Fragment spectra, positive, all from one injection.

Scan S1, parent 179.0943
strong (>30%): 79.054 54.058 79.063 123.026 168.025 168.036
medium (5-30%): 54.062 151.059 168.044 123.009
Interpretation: No confident match or formula. RT 10.1 min.

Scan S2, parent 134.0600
strong (>30%): 106.065 [C7H8N+ (CO lost)] 134.062 79.054 [C6H7+ (C2HNO lost)]
medium (5-30%): 115.055 66.047 95.050 106.088 115.066 87.043
weak (<5%): 66.056
Interpretation: Ion C8H8NO+, likely [M+H]+ of C8H7NO; structure open. Confidence 0.90. RT 10.0 min.
Structure candidates for C8H7NO [M+H]+, most likely first: 2-Oxindole, O=C1Cc2ccccc2N1: 0.44 | 5,7-dihydrocyclopenta[c]pyridin-6-one, O=C1Cc2ccncc2C1: 0.06 | 1,5-dihydrocyclopenta[b]pyridin-4-one, O=c1cc[nH]c2c1CC=C2: 0.05 | something else: 0.45

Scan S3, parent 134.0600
strong (>30%): 106.065 [C7H8N+ (CO lost)] 79.054 [C6H7+ (C2HNO lost)] 95.050
medium (5-30%): 105.056 [C7H7N+•] 134.063 77.039 [C6H5+ (C2H3NO lost)] 79.065 131.934 65.039 [C5H5+ (C3H3NO lost)] 79.072
Interpretation: The ion is C8H8NO+. Confidence 0.98. RT 10.1 min.

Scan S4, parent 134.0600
strong (>30%): 79.054 [C6H7+ (C2HNO lost)] 65.039 [C5H5+ (C3H3NO lost)] 106.065 [C7H8N+ (CO lost)] 134.060 [precursor] 77.039 [C6H5+ (C2H3NO lost)] 95.049 [C6H7O+ (C2HN lost)]
medium (5-30%): 79.063 80.050 [C5H6N+ (C3H2O lost)] 78.047 79.077
Interpretation: The ion is C8H8NO+. Confidence 0.98. RT 9.9 min.

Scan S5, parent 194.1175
strong (>30%): 179.094 [C10H13NO2+•] 134.060 [C8H8NO+ (C3H8O lost)] 151.062 [C8H9NO2+•] 194.118 [precursor]
medium (5-30%): 121.051 135.116 [C10H15+ (CHNO2 lost)] 150.056 122.053 58.066 [C3H8N+] 58.074
Interpretation: Best structure, with high confidence: Ethyl 4-(dimethylamino)benzoate, CCOC(=O)c1ccc(N(C)C)cc1 (C11H15NO2, [M+H]+). Likely class: Benzene and substituted derivatives. Confidence 0.93. RT 9.9 min.
Structure candidates for C11H15NO2 [M+H]+, most likely first: Ethyl 4-(dimethylamino)benzoate, CCOC(=O)c1ccc(N(C)C)cc1: 0.93 | something else: 0.07

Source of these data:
Sample origin: Bacillus subtilis
MS platform: 6545 Q-TOF LC/MS
Preparation in this study: Culture extracts analysed by LC-MS/MS on an Agilent 6545 Q-TOF.
Strain: NCIB 3610
Project: Bacillus subtilis 3610 TTC induction preliminary results v1
